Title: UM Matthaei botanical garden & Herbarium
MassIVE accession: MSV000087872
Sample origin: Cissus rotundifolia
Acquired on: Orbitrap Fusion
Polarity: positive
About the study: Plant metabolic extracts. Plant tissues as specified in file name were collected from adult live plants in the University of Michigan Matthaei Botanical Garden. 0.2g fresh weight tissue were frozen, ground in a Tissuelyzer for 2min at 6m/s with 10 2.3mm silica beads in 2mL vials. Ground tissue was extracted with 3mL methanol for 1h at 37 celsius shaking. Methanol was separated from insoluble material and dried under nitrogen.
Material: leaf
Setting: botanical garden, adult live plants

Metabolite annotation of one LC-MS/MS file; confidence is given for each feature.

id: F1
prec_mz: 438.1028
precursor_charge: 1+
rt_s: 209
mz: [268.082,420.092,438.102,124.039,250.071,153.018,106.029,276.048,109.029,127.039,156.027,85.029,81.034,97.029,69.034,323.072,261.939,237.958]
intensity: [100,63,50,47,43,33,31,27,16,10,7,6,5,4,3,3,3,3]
Likely formula C19H19NO11 ([M+H]+, ion C19H20NO11+).
Assigned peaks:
81.034 = C5H5O+
85.029 = C4H5O2+
97.029 = C5H5O2+
106.029 = C6H4NO+
109.029 = C6H5O2+
124.039 = C6H6NO2+
127.039 = C6H7O3+
153.018 = C7H5O4+
250.071 = C12H12NO5+
268.082 = C12H14NO6+
276.048 = C10H12O9+•
420.092 = C19H18NO10+ (loss of H2O)
438.102 = C19H20NO11+ precursor
Chance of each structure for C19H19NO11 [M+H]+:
O=C(OCC1OC(OC(=O)c2cc(O)c(O)c(O)c2)C(O)C(O)C1O)c1cccnc1 (in silico), p=0.22
not listed, p=0.78

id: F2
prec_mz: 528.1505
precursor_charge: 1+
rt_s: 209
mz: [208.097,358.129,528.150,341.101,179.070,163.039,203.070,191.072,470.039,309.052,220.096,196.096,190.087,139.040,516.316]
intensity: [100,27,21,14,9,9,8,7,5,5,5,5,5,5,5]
Likely formula C26H25NO11 ([M+H]+, ion C26H26NO11+). Likely class: Flavonoids.
Assigned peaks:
139.040 = C7H7O3+
163.039 = C9H7O3+
179.070 = C10H11O3+
190.087 = C11H12NO2+
196.096 = C10H14NO3+
203.070 = C12H11O3+
208.097 = C11H14NO3+
220.096 = C12H14NO3+
341.101 = C19H17O6+
358.129 = C19H20NO6+
528.150 = C26H26NO11+ precursor
Chance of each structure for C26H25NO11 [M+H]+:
O=C(OC1Cc2c(O)cc(O)c(C3CCCN3)c2OC1c1cc(O)c(O)c(O)c1)c1cc(O)c(O)c(O)c1 (in silico), p=0.15
not listed, p=0.85

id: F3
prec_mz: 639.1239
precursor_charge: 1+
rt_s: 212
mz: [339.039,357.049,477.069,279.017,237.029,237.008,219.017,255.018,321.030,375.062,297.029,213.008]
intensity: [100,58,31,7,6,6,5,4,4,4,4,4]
No annotation.

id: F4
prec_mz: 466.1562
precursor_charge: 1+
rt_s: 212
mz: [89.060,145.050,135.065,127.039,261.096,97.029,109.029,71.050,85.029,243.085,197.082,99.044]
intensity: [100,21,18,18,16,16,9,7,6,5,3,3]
Composition C18H28NO13+; not identified further.
Assigned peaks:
71.050 = C4H7O+
85.029 = C4H5O2+
89.060 = C4H9O2+
97.029 = C5H5O2+
109.029 = C6H5O2+
127.039 = C6H7O3+
135.065 = C5H11O4+
145.050 = C6H9O4+
261.096 = C11H17O7+

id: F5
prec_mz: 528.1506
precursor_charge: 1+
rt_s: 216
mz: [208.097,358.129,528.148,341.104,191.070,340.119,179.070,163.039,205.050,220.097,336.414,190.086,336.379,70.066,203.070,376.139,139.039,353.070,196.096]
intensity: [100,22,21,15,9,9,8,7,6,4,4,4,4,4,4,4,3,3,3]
Likely formula C26H25NO11 ([M+H]+, ion C26H26NO11+). Likely class: Flavonoids.
Assigned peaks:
163.039 = C9H7O3+
179.070 = C10H11O3+
190.086 = C11H12NO2+
191.070 = C11H11O3+
205.050 = C11H9O4+
208.097 = C11H14NO3+
220.097 = C12H14NO3+
340.119 = C19H18NO5+
341.104 = C22H15NO3+•
358.129 = C19H20NO6+
528.148 = C26H26NO11+ precursor
Chance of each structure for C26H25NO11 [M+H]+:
O=C(OC1Cc2c(O)cc(O)c(C3CCCN3)c2OC1c1cc(O)c(O)c(O)c1)c1cc(O)c(O)c(O)c1 (in silico), p=0.15
not listed, p=0.85

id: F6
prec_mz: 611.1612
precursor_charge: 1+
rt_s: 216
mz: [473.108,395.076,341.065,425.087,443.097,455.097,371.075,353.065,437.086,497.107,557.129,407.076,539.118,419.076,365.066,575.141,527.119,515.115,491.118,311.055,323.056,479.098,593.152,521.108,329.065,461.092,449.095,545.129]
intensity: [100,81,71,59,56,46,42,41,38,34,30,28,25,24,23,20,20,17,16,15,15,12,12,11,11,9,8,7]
Composition C27H31O16+; not identified further.
Assigned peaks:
311.055 = C17H11O6+
323.056 = C18H11O6+
329.065 = C17H13O7+
341.065 = C18H13O7+
353.065 = C19H13O7+
371.075 = C19H15O8+
443.097 = C22H19O10+
449.095 = C17H21O14+
461.092 = C18H21O14+
473.108 = C23H21O11+
479.098 = C25H19O10+
491.118 = C23H23O12+
497.107 = C25H21O11+
521.108 = C27H21O11+ (loss of H10O5)
527.119 = C26H23O12+ (loss of CH8O4)
539.118 = C27H23O12+ (loss of H8O4)
545.129 = C26H25O13+ (loss of CH6O3)
557.129 = C27H25O13+ (loss of 3 H2O)
575.141 = C27H27O14+ (loss of 2 H2O)
593.152 = C27H29O15+ (loss of H2O)

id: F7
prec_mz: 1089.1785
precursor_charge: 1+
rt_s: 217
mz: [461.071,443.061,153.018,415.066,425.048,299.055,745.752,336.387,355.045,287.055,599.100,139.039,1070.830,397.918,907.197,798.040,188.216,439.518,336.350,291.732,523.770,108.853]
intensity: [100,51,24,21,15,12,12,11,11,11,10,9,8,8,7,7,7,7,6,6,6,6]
Not annotated.

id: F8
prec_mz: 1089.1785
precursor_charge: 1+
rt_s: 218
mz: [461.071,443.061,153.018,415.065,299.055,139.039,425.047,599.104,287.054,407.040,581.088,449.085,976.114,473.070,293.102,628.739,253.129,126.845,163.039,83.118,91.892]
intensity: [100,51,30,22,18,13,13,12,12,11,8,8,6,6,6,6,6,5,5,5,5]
No confident match or formula.

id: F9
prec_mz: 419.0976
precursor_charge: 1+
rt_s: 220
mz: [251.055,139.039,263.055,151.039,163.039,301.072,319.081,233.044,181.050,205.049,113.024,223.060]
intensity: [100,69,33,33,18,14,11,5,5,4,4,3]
Composition C20H19O10+; not identified further.
Assigned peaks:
113.024 = C5H5O3+
139.039 = C7H7O3+
151.039 = C8H7O3+
163.039 = C9H7O3+
181.050 = C9H9O4+
205.049 = C11H9O4+
233.044 = C12H9O5+
251.055 = C12H11O6+
263.055 = C13H11O6+
301.072 = C16H13O6+
319.081 = C16H15O7+

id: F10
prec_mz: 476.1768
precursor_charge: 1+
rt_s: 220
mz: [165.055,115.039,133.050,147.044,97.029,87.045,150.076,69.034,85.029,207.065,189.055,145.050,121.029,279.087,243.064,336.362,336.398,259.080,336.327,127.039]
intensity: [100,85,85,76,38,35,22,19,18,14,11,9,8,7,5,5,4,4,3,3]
Composition C20H30NO12+; not identified further.
Assigned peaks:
69.034 = C4H5O+
85.029 = C4H5O2+
87.045 = C4H7O2+
97.029 = C5H5O2+
115.039 = C5H7O3+
121.029 = C7H5O2+
133.050 = C5H9O4+
145.050 = C6H9O4+
147.044 = C9H7O2+
150.076 = C5H12NO4+
165.055 = C9H9O3+
189.055 = C11H9O3+
207.065 = C11H11O4+
279.087 = C14H15O6+

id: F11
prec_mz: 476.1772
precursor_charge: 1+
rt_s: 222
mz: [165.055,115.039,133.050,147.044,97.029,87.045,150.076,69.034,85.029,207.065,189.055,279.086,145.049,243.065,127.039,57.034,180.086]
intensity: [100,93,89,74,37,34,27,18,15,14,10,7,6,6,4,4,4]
Composition C20H30NO12+; not identified further.
Assigned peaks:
69.034 = C4H5O+
85.029 = C4H5O2+
87.045 = C4H7O2+
97.029 = C5H5O2+
115.039 = C5H7O3+
127.039 = C6H7O3+
133.050 = C5H9O4+
145.049 = C6H9O4+
147.044 = C9H7O2+
150.076 = C5H12NO4+
165.055 = C9H9O3+
189.055 = C11H9O3+
207.065 = C11H11O4+
243.065 = C14H11O4+
279.086 = C14H15O6+

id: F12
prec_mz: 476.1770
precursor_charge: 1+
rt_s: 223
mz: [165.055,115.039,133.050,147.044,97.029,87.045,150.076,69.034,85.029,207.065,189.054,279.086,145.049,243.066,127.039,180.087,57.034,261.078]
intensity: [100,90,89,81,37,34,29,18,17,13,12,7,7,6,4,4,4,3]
Composition C20H30NO12+; not identified further.
Assigned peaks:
69.034 = C4H5O+
85.029 = C4H5O2+
87.045 = C4H7O2+
97.029 = C5H5O2+
115.039 = C5H7O3+
127.039 = C6H7O3+
133.050 = C5H9O4+
145.049 = C6H9O4+
147.044 = C9H7O2+
150.076 = C5H12NO4+
165.055 = C9H9O3+
189.054 = C11H9O3+
207.065 = C11H11O4+
243.066 = C14H11O4+
279.086 = C14H15O6+

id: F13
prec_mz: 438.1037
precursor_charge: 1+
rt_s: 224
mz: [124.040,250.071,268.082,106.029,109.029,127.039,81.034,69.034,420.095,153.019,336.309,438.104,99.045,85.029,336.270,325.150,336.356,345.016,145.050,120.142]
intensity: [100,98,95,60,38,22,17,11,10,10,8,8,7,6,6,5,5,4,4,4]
Composition C19H20NO11+; not identified further.
Assigned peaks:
69.034 = C4H5O+
81.034 = C5H5O+
85.029 = C4H5O2+
99.045 = C5H7O2+
106.029 = C6H4NO+
109.029 = C6H5O2+
124.040 = C6H6NO2+
127.039 = C6H7O3+
153.019 = C7H5O4+
250.071 = C12H12NO5+
268.082 = C12H14NO6+
420.095 = C19H18NO10+ (loss of H2O)
438.104 = C19H20NO11+ precursor

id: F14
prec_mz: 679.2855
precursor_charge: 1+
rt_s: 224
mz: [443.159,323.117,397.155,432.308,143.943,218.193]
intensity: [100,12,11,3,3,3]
No confident match or formula.

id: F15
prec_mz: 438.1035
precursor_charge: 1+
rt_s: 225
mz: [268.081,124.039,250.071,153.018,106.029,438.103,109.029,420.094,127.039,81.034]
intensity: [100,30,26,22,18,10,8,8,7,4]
Composition C19H20NO11+; not identified further.
Assigned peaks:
106.029 = C6H4NO+
109.029 = C6H5O2+
124.039 = C6H6NO2+
127.039 = C6H7O3+
153.018 = C7H5O4+
250.071 = C12H12NO5+
268.081 = C12H14NO6+
420.094 = C19H18NO10+ (loss of H2O)
438.103 = C19H20NO11+ precursor

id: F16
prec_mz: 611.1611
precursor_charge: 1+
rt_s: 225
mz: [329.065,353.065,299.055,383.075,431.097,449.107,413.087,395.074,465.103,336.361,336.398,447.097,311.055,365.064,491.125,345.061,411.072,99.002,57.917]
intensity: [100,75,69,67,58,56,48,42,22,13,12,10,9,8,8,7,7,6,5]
Composition C27H31O16+; not identified further. Likely class: Flavonoids.
Assigned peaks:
299.055 = C16H11O6+
311.055 = C17H11O6+
329.065 = C17H13O7+
345.061 = C17H13O8+
353.065 = C19H13O7+
383.075 = C20H15O8+
413.087 = C21H17O9+
431.097 = C21H19O10+
447.097 = C14H23O16+
449.107 = C21H21O11+
465.103 = C21H21O12+

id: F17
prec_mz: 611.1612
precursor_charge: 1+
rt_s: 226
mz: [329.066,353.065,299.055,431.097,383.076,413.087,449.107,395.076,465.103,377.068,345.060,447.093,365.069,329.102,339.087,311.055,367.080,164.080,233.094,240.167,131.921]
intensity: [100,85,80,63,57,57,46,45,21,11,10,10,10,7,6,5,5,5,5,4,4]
Composition C27H31O16+; not identified further. Likely class: Flavonoids.
Assigned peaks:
299.055 = C16H11O6+
311.055 = C17H11O6+
329.066 = C17H13O7+
329.102 = C18H17O6+
339.087 = C19H15O6+
345.060 = C17H13O8+
353.065 = C19H13O7+
367.080 = C20H15O7+
383.076 = C20H15O8+
413.087 = C21H17O9+
431.097 = C21H19O10+
447.093 = C21H19O11+
449.107 = C21H21O11+
465.103 = C21H21O12+

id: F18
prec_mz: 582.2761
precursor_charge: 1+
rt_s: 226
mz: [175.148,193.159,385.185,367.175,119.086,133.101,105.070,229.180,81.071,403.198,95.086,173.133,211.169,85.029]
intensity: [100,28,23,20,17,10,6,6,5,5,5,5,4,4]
Likely formula C25H40O14 ([M+NH4]+, ion C25H44NO14+).
Assigned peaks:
81.071 = C6H9+
95.086 = C7H11+
105.070 = C8H9+
119.086 = C9H11+
133.101 = C10H13+
173.133 = C13H17+
175.148 = C13H19+
193.159 = C13H21O+
211.169 = C13H23O2+
229.180 = C13H25O3+
385.185 = C19H29O8+
403.198 = C19H31O9+

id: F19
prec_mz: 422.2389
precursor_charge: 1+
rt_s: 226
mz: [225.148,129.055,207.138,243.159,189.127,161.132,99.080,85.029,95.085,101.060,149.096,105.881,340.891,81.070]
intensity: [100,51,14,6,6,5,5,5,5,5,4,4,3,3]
Likely formula C19H32O9 ([M+NH4]+, ion C19H36NO9+).
Assigned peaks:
85.029 = C4H5O2+
95.085 = C7H11+
99.080 = C6H11O+
101.060 = C5H9O2+
129.055 = C6H9O3+
161.132 = C12H17+
189.127 = C13H17O+
207.138 = C13H19O2+
225.148 = C13H21O3+
243.159 = C13H23O4+

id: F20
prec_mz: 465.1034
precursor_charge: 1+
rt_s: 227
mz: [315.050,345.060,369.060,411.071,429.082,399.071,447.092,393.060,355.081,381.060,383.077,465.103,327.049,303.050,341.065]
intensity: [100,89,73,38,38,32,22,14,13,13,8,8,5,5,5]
Composition C21H21O12+; not identified further.
Assigned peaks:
303.050 = C15H11O7+
315.050 = C16H11O7+
327.049 = C17H11O7+
341.065 = C18H13O7+
345.060 = C17H13O8+
355.081 = C19H15O7+
369.060 = C19H13O8+ (loss of C2H8O4)
381.060 = C20H13O8+ (loss of CH8O4)
383.077 = C20H15O8+ (loss of CH6O4)
393.060 = C21H13O8+ (loss of H8O4)
399.071 = C20H15O9+ (loss of CH6O3)
411.071 = C21H15O9+ (loss of 3 H2O)
429.082 = C21H17O10+ (loss of 2 H2O)
447.092 = C21H19O11+ (loss of H2O)
465.103 = C21H21O12+ precursor
